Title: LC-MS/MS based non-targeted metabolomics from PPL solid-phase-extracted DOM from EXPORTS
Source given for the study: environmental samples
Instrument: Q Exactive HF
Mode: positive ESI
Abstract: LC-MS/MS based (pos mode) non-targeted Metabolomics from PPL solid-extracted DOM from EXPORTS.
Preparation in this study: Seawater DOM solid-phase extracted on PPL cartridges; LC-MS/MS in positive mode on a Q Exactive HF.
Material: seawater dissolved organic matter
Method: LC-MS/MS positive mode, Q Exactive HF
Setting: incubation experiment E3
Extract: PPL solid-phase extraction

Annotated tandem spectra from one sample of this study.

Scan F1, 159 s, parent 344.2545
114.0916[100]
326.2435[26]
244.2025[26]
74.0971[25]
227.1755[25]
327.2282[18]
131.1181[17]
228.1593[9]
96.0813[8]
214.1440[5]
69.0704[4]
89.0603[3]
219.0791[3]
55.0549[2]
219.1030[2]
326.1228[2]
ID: Likely formula C17H33N3O4 ([M+H]+, ion C17H34N3O4+). Confidence 0.88.
Peak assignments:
  m/z 69.0704 C5H9+
  m/z 74.0971 C4H12N+
  m/z 96.0813 C6H10N+
  m/z 114.0916 C6H12NO+
  m/z 131.1181 C6H15N2O+
  m/z 214.1440 C11H20NO3+
  m/z 227.1755 C12H23N2O2+
  m/z 228.1593 C12H22NO3+
  m/z 244.2025 C12H26N3O2+
  m/z 327.2282 C17H31N2O4+ (loss of NH3)

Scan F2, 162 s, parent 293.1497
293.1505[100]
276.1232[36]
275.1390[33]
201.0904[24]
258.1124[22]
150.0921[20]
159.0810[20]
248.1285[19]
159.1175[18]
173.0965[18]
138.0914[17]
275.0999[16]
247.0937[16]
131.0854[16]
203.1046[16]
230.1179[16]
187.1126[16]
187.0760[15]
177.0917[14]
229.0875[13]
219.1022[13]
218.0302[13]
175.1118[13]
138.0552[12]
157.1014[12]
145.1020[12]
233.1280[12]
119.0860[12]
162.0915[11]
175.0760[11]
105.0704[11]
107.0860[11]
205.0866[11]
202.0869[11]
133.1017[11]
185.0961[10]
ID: Composition C15H21N2O4+; not identified further. Confidence 0.98.
Peak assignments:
  m/z 105.0704 C8H9+
  m/z 107.0860 C8H11+
  m/z 119.0860 C9H11+
  m/z 131.0854 C10H11+
  m/z 133.1017 C10H13+
  m/z 138.0552 C7H8NO2+
  m/z 138.0914 C8H12NO+
  m/z 145.1020 C11H13+
  m/z 150.0921 C9H12NO+
  m/z 157.1014 C12H13+
  m/z 159.0810 C11H11O+
  m/z 159.1175 C12H15+
  m/z 162.0915 C10H12NO+
  m/z 173.0965 C12H13O+
  m/z 175.0760 C11H11O2+
  m/z 175.1118 C12H15O+
  m/z 177.0917 C11H13O2+
  m/z 185.0961 C13H13O+
  m/z 187.0760 C12H11O2+
  m/z 187.1126 C13H15O+
  m/z 202.0869 C12H12NO2+ (loss of C3H9NO2)
  m/z 205.0866 C12H13O3+ (loss of C3H8N2O)
  m/z 219.1022 C13H15O3+ (loss of C2H6N2O)
  m/z 229.0875 C14H13O3+ (loss of CH8N2O)
  m/z 230.1179 C14H16NO2+ (loss of CH5NO2)
  m/z 248.1285 C14H18NO3+ (loss of CH3NO)
  m/z 258.1124 C15H16NO3+ (loss of H2O + NH3)
  m/z 275.1390 C15H19N2O3+ (loss of H2O)
  m/z 276.1232 C15H18NO4+ (loss of NH3)
  m/z 293.1505 C15H21N2O4+ precursor
Chance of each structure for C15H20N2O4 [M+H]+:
  Bripiodionen, CC(C)C1OC(=C2C(=O)C(CC(N)=O)N=C2O)C=CC1C (11%)
  Epiderstatin, CC1CC(C)C(O)=NC1=CC(=O)CC1CC(=O)N=C(O)C1 (11%)
  other (78%)

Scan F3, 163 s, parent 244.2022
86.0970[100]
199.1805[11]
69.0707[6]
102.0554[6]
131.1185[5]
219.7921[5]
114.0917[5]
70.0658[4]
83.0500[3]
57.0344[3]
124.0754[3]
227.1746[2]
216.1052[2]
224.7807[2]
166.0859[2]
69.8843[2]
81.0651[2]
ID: Likely formula C12H25N3O2 ([M+H]+, ion C12H26N3O2+). Class: Carboxylic acids and derivatives. Confidence 0.94.
Peak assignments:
  m/z 69.0707 C5H9+
  m/z 86.0970 C5H12N+
  m/z 102.0554 C4H8NO2+
  m/z 114.0917 C6H12NO+
  m/z 131.1185 C6H15N2O+
  m/z 199.1805 C11H23N2O+ (loss of CH3NO)

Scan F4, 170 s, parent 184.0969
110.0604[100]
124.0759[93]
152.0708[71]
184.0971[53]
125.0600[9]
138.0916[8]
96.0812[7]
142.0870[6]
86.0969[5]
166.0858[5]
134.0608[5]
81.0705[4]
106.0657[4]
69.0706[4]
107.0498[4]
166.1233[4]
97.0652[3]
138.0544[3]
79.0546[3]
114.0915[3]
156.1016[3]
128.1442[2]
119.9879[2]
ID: Likely formula C9H13NO3 ([M+H]+, ion C9H14NO3+). Confidence 0.82.
Peak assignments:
  m/z 81.0705 C6H9+
  m/z 86.0969 C5H12N+ (loss of C4H2O3)
  m/z 96.0812 C6H10N+ (loss of C3H4O3)
  m/z 106.0657 C7H8N+ (loss of C2H6O3)
  m/z 110.0604 C6H8NO+ (loss of C3H6O2)
  m/z 124.0759 C7H10NO+ (loss of C2H4O2)
  m/z 125.0600 C7H9O2+ (loss of C2H5NO)
  m/z 134.0608 C8H8NO+ (loss of CH6O2)
  m/z 138.0916 C8H12NO+ (loss of CH2O2)
  m/z 142.0870 C7H12NO2+ (loss of C2H2O)
  m/z 152.0708 C8H10NO2+ (loss of CH4O)
  m/z 166.0858 C9H12NO2+ (loss of H2O)
  m/z 184.0971 C9H14NO3+ precursor

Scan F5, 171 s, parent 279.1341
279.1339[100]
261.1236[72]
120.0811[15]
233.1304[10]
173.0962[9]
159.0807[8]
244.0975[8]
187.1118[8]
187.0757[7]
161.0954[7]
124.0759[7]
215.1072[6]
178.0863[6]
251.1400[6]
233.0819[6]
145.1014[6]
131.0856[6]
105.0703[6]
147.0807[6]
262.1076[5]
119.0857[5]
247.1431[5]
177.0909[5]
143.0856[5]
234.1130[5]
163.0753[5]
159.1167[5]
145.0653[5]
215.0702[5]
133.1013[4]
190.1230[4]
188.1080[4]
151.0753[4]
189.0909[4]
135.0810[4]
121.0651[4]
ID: Best ion formula, uncertain: C14H19N2O4+. Confidence 0.79.
Peak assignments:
  m/z 105.0703 C8H9+
  m/z 119.0857 C9H11+
  m/z 120.0811 C8H10N+
  m/z 121.0651 C8H9O+
  m/z 124.0759 C7H10NO+
  m/z 131.0856 C10H11+
  m/z 133.1013 C10H13+
  m/z 135.0810 C9H11O+
  m/z 143.0856 C11H11+
  m/z 145.0653 C10H9O+
  m/z 145.1014 C11H13+
  m/z 147.0807 C10H11O+
  m/z 151.0753 C9H11O2+
  m/z 159.0807 C11H11O+
  m/z 159.1167 C12H15+
  m/z 163.0753 C10H11O2+
  m/z 173.0962 C12H13O+
  m/z 177.0909 C11H13O2+
  m/z 178.0863 C10H12NO2+
  m/z 187.0757 C12H11O2+ (loss of C2H8N2O2)
  m/z 187.1118 C13H15O+ (loss of CH4N2O3)
  m/z 188.1080 C12H14NO+ (loss of C2H5NO3)
  m/z 189.0909 C12H13O2+ (loss of C2H6N2O2)
  m/z 190.1230 C12H16NO+ (loss of C2H3NO3)
  m/z 215.0702 C13H11O3+ (loss of CH8N2O)
  m/z 233.0819 C13H13O4+ (loss of CH6N2)
  m/z 234.1130 C13H16NO3+ (loss of CH3NO)
  m/z 244.0975 C14H14NO3+ (loss of H2O + NH3)
  m/z 251.1400 C13H19N2O3+ (loss of CO)
  m/z 261.1236 C14H17N2O3+ (loss of H2O)
  m/z 262.1076 C14H16NO4+ (loss of NH3)
  m/z 279.1339 C14H19N2O4+ precursor

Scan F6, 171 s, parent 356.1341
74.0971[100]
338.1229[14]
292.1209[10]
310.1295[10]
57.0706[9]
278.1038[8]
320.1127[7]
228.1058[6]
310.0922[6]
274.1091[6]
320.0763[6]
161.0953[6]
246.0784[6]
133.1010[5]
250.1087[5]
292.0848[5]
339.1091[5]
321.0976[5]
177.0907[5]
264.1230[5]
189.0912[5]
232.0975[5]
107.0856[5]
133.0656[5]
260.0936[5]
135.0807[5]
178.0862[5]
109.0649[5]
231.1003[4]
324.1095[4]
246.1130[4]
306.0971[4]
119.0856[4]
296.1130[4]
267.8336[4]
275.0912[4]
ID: Composition C16H22NO8+; not identified further. Confidence 0.94.
Peak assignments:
  m/z 57.0706 C4H9+
  m/z 74.0971 C4H12N+
  m/z 107.0856 C8H11+
  m/z 109.0649 C7H9O+
  m/z 119.0856 C9H11+
  m/z 133.0656 C9H9O+
  m/z 133.1010 C10H13+
  m/z 135.0807 C9H11O+
  m/z 177.0907 C11H13O2+
  m/z 178.0862 C10H12NO2+
  m/z 189.0912 C12H13O2+
  m/z 232.0975 C13H14NO3+
  m/z 246.1130 C14H16NO3+
  m/z 250.1087 C13H16NO4+
  m/z 264.1230 C14H18NO4+ (loss of C2H4O4)
  m/z 274.1091 C15H16NO4+ (loss of CH6O4)
  m/z 278.1038 C14H16NO5+ (loss of C2H6O3)
  m/z 296.1130 C14H18NO6+ (loss of C2H4O2)
  m/z 310.0922 C14H16NO7+ (loss of C2H6O)
  m/z 310.1295 C15H20NO6+ (loss of CH2O2)
  m/z 321.0976 C16H17O7+ (loss of H2O + NH3)
  m/z 324.1095 C15H18NO7+ (loss of CH4O)
  m/z 339.1091 C16H19O8+ (loss of NH3)

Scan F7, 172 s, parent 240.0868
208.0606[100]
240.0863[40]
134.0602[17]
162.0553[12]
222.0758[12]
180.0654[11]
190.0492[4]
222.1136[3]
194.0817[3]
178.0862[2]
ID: Likely formula C11H13NO5 ([M+H]+, ion C11H14NO5+). Confidence 0.97.
Peak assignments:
  m/z 134.0602 C8H8NO+
  m/z 162.0553 C9H8NO2+ (loss of C2H6O3)
  m/z 180.0654 C9H10NO3+ (loss of C2H4O2)
  m/z 208.0606 C10H10NO4+ (loss of CH4O)
  m/z 240.0863 C11H14NO5+ precursor

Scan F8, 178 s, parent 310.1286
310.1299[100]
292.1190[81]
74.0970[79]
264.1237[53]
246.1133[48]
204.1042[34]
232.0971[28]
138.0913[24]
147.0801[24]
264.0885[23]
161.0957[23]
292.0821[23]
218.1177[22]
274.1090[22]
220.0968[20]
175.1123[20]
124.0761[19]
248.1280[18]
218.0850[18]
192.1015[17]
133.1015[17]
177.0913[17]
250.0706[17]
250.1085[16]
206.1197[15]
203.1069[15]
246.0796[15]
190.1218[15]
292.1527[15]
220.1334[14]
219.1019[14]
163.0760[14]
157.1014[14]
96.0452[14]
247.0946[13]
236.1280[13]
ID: Likely formula C15H19NO6 ([M+H]+, ion C15H20NO6+). Confidence 0.80.
Peak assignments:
  m/z 74.0970 C4H12N+
  m/z 96.0452 C5H6NO+
  m/z 124.0761 C7H10NO+
  m/z 133.1015 C10H13+
  m/z 138.0913 C8H12NO+
  m/z 147.0801 C10H11O+
  m/z 157.1014 C12H13+
  m/z 161.0957 C11H13O+
  m/z 163.0760 C10H11O2+
  m/z 175.1123 C12H15O+
  m/z 177.0913 C11H13O2+
  m/z 203.1069 C13H15O2+
  m/z 218.1177 C13H16NO2+ (loss of C2H4O4)
  m/z 219.1019 C13H15O3+ (loss of C2H5NO3)
  m/z 220.0968 C12H14NO3+ (loss of C3H6O3)
  m/z 220.1334 C13H18NO2+ (loss of C2H2O4)
  m/z 232.0971 C13H14NO3+ (loss of C2H6O3)
  m/z 236.1280 C13H18NO3+ (loss of C2H2O3)
  m/z 246.1133 C14H16NO3+ (loss of CH2O2 + H2O)
  m/z 248.1280 C14H18NO3+ (loss of CH2O3)
  m/z 250.1085 C13H16NO4+ (loss of C2H4O2)
  m/z 264.1237 C14H18NO4+ (loss of CH2O2)
  m/z 274.1090 C15H16NO4+ (loss of 2 H2O)
  m/z 292.1190 C15H18NO5+ (loss of H2O)
  m/z 310.1299 C15H20NO6+ precursor

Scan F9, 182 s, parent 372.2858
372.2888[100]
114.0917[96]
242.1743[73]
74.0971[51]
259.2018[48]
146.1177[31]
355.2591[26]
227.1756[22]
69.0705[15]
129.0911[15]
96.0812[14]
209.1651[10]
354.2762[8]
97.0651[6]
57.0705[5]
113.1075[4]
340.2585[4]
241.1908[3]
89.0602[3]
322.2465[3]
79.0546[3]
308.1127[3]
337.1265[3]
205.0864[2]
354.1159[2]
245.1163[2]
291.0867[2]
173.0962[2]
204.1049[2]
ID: Likely formula C19H37N3O4 ([M+H]+, ion C19H38N3O4+). Class: Fatty Acyls. Confidence 0.98.
Peak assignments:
  m/z 57.0705 C4H9+
  m/z 69.0705 C5H9+
  m/z 74.0971 C4H12N+
  m/z 96.0812 C6H10N+
  m/z 97.0651 C6H9O+
  m/z 113.1075 C6H13N2+
  m/z 114.0917 C6H12NO+
  m/z 129.0911 C7H13O2+
  m/z 146.1177 C7H16NO2+
  m/z 209.1651 C12H21N2O+
  m/z 227.1756 C12H23N2O2+
  m/z 259.2018 C13H27N2O3+
  m/z 354.2762 C19H36N3O3+ (loss of H2O)
  m/z 355.2591 C19H35N2O4+ (loss of NH3)
  m/z 372.2888 C19H38N3O4+ precursor
Chance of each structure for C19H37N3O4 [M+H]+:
  COC(=O)CCCCCNC(=O)CCCCCNC(=O)CCCCCN (in silico) (17%)
  other (83%)

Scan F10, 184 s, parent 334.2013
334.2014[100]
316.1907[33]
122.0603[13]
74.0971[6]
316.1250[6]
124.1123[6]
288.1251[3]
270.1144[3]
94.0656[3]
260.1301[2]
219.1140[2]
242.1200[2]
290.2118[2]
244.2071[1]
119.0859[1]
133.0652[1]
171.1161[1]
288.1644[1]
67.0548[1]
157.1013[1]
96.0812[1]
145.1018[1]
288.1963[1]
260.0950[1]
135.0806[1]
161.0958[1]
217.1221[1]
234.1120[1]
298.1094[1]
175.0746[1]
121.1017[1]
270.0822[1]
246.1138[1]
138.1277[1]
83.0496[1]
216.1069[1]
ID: Likely formula C19H27NO4 ([M+H]+, ion C19H28NO4+). Confidence 0.74.
Peak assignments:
  m/z 74.0971 C4H12N+
  m/z 94.0656 C6H8N+
  m/z 119.0859 C9H11+
  m/z 122.0603 C7H8NO+
  m/z 124.1123 C8H14N+
  m/z 133.0652 C9H9O+
  m/z 244.2071 C17H26N+ (loss of C2H2O4)
  m/z 290.2118 C18H28NO2+ (loss of CO2)
  m/z 316.1907 C19H26NO3+ (loss of H2O)
  m/z 334.2014 C19H28NO4+ precursor

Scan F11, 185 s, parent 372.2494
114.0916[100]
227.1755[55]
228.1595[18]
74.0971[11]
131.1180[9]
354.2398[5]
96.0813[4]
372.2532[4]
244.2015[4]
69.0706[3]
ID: Best ion formula, uncertain: C18H34N3O5+. Confidence 0.76.
Peak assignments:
  m/z 74.0971 C4H12N+
  m/z 96.0813 C6H10N+
  m/z 114.0916 C6H12NO+
  m/z 131.1180 C6H15N2O+
  m/z 227.1755 C12H23N2O2+
  m/z 228.1595 C12H22NO3+
  m/z 354.2398 C18H32N3O4+ (loss of H2O)
  m/z 372.2532 C18H34N3O5+ precursor

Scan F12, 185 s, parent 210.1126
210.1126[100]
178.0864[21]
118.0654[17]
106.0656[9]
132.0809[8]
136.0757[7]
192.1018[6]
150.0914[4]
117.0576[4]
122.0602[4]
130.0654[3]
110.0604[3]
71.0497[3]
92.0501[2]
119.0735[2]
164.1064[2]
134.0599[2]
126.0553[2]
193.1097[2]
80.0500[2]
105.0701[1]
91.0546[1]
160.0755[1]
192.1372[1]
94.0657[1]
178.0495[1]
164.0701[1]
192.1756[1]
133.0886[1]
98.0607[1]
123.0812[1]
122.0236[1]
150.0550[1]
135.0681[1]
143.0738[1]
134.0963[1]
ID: Likely formula C11H15NO3 ([M+H]+, ion C11H16NO3+). Confidence 0.73.
Peak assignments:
  m/z 71.0497 C4H7O+
  m/z 80.0500 C5H6N+
  m/z 91.0546 C7H7+
  m/z 92.0501 C6H6N+
  m/z 94.0657 C6H8N+
  m/z 105.0701 C8H9+
  m/z 106.0656 C7H8N+
  m/z 110.0604 C6H8NO+
  m/z 117.0576 C8H7N+•
  m/z 118.0654 C8H8N+ (loss of C3H8O3)
  m/z 119.0735 C8H9N+•
  m/z 122.0602 C7H8NO+ (loss of C4H8O2)
  m/z 126.0553 C6H8NO2+ (loss of C5H8O)
  m/z 130.0654 C9H8N+ (loss of C2H8O3)
  m/z 132.0809 C9H10N+ (loss of C2H6O3)
  m/z 134.0599 C8H8NO+ (loss of C3H8O2)
  m/z 136.0757 C8H10NO+ (loss of C3H6O2)
  m/z 150.0914 C9H12NO+ (loss of C2H4O2)
  m/z 160.0755 C10H10NO+ (loss of CH6O2)
  m/z 178.0864 C10H12NO2+ (loss of CH4O)
  m/z 192.1018 C11H14NO2+ (loss of H2O)
  m/z 210.1126 C11H16NO3+ precursor
Chance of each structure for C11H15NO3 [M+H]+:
  methyl 5-(1-oxidopyridin-1-ium-3-yl)pentanoate, COC(=O)CCCCc1ccc[n+]([O-])c1 (30%)
  other (70%)

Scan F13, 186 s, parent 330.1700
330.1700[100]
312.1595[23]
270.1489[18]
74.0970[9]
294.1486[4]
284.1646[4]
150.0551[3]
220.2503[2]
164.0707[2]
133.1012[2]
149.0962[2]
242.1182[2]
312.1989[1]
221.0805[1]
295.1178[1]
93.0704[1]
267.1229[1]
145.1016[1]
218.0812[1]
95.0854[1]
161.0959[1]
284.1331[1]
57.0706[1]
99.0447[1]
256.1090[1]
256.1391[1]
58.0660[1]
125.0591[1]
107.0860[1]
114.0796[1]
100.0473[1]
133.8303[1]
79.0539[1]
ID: Composition C19H24NO4+; not identified further. Confidence 1.00.
Peak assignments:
  m/z 57.0706 C4H9+
  m/z 74.0970 C4H12N+
  m/z 93.0704 C7H9+
  m/z 95.0854 C7H11+
  m/z 133.1012 C10H13+
  m/z 145.1016 C11H13+
  m/z 149.0962 C10H13O+
  m/z 150.0551 C8H8NO2+
  m/z 161.0959 C11H13O+
  m/z 164.0707 C9H10NO2+
  m/z 218.0812 C12H12NO3+
  m/z 242.1182 C15H16NO2+ (loss of C4H8O2)
  m/z 270.1489 C17H20NO2+ (loss of C2H4O2)
  m/z 284.1646 C18H22NO2+ (loss of CH2O2)
  m/z 312.1595 C19H22NO3+ (loss of H2O)
  m/z 330.1700 C19H24NO4+ precursor

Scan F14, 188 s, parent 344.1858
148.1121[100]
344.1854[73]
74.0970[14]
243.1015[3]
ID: Composition C20H26NO4+; not identified further. Confidence 1.00.
Peak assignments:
  m/z 74.0970 C4H12N+
  m/z 148.1121 C10H14N+
  m/z 344.1854 C20H26NO4+ precursor

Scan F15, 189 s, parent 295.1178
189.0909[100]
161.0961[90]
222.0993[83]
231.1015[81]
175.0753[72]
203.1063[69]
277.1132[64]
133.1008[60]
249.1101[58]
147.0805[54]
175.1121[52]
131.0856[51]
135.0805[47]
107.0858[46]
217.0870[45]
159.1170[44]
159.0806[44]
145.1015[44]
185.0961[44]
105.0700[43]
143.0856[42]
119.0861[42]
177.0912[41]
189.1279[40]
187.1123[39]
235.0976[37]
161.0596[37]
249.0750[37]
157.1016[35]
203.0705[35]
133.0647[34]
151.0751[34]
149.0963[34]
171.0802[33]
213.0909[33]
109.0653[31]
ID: Likely formula C15H18O6 ([M+H]+, ion C15H19O6+). Confidence 0.96.
Peak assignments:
  m/z 105.0700 C8H9+
  m/z 107.0858 C8H11+
  m/z 109.0653 C7H9O+
  m/z 119.0861 C9H11+
  m/z 131.0856 C10H11+
  m/z 133.0647 C9H9O+
  m/z 133.1008 C10H13+
  m/z 135.0805 C9H11O+
  m/z 143.0856 C11H11+
  m/z 145.1015 C11H13+
  m/z 147.0805 C10H11O+
  m/z 149.0963 C10H13O+
  m/z 151.0751 C9H11O2+
  m/z 157.1016 C12H13+
  m/z 159.0806 C11H11O+
  m/z 159.1170 C12H15+
  m/z 161.0596 C10H9O2+
  m/z 161.0961 C11H13O+
  m/z 171.0802 C12H11O+
  m/z 175.0753 C11H11O2+
  m/z 175.1121 C12H15O+
  m/z 177.0912 C11H13O2+
  m/z 185.0961 C13H13O+
  m/z 187.1123 C13H15O+
  m/z 189.0909 C12H13O2+
  m/z 189.1279 C13H17O+
  m/z 203.0705 C12H11O3+ (loss of C3H8O3)
  m/z 213.0909 C14H13O2+ (loss of CH6O4)
  m/z 217.0870 C13H13O3+ (loss of C2H6O3)
  m/z 231.1015 C14H15O3+ (loss of CH2O2 + H2O)
  m/z 235.0976 C13H15O4+ (loss of C2H4O2)

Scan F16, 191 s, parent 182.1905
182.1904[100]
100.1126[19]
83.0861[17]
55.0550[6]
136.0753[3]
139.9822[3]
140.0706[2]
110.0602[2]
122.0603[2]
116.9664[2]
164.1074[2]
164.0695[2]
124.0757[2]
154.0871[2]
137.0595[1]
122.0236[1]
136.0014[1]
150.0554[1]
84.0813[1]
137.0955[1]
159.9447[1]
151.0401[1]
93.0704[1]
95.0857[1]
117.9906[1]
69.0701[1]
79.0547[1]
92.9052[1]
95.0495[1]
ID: Composition C12H24N+; not identified further. Confidence 1.00.
Peak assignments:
  m/z 55.0550 C4H7+
  m/z 69.0701 C5H9+
  m/z 79.0547 C6H7+
  m/z 83.0861 C6H11+ (loss of C6H13N)
  m/z 84.0813 C5H10N+ (loss of C7H14)
  m/z 93.0704 C7H9+ (loss of C5H15N)
  m/z 95.0857 C7H11+ (loss of C5H13N)
  m/z 100.1126 C6H14N+ (loss of C6H10)
  m/z 182.1904 C12H24N+ precursor

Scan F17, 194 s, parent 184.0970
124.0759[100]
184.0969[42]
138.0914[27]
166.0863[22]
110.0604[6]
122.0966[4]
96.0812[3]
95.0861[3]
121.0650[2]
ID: Likely formula C9H13NO3 ([M+H]+, ion C9H14NO3+). Confidence 0.91.
Peak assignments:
  m/z 110.0604 C6H8NO+ (loss of C3H6O2)
  m/z 124.0759 C7H10NO+ (loss of C2H4O2)
  m/z 138.0914 C8H12NO+ (loss of CH2O2)
  m/z 166.0863 C9H12NO2+ (loss of H2O)
  m/z 184.0969 C9H14NO3+ precursor
Chance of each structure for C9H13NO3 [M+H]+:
  CC1(C)OC(=O)C2C(=O)NCCC21 (7%)
  O=C(O)CC12CCCN1C(=O)CC2 (in silico) (4%)
  other (89%)

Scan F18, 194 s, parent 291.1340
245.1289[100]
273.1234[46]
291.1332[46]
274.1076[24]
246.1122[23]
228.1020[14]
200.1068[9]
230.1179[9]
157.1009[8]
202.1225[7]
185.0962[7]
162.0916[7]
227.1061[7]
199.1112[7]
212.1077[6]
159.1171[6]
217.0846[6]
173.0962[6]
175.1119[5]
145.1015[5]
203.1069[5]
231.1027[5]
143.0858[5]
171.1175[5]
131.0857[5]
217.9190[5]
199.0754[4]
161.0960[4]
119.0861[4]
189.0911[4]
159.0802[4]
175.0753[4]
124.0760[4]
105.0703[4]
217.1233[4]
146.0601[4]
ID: Composition C15H19N2O4+; not identified further. Confidence 0.99.
Peak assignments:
  m/z 105.0703 C8H9+
  m/z 119.0861 C9H11+
  m/z 124.0760 C7H10NO+
  m/z 131.0857 C10H11+
  m/z 143.0858 C11H11+
  m/z 145.1015 C11H13+
  m/z 157.1009 C12H13+
  m/z 159.0802 C11H11O+
  m/z 159.1171 C12H15+
  m/z 161.0960 C11H13O+
  m/z 162.0916 C10H12NO+
  m/z 171.1175 C13H15+
  m/z 173.0962 C12H13O+
  m/z 175.0753 C11H11O2+
  m/z 175.1119 C12H15O+
  m/z 185.0962 C13H13O+
  m/z 189.0911 C12H13O2+
  m/z 199.0754 C13H11O2+ (loss of C2H8N2O2)
  m/z 200.1068 C13H14NO+ (loss of C2H5NO3)
  m/z 202.1225 C13H16NO+ (loss of C2H3NO3)
  m/z 203.1069 C13H15O2+ (loss of C2H4N2O2)
  m/z 212.1077 C14H14NO+ (loss of CH5NO3)
  m/z 228.1020 C14H14NO2+ (loss of CH5NO2)
  m/z 230.1179 C14H16NO2+ (loss of CH3NO2)
  m/z 231.1027 C14H15O3+ (loss of CH4N2O)
  m/z 245.1289 C14H17N2O2+ (loss of CH2O2)
  m/z 273.1234 C15H17N2O3+ (loss of H2O)
  m/z 274.1076 C15H16NO4+ (loss of NH3)
  m/z 291.1332 C15H19N2O4+ precursor
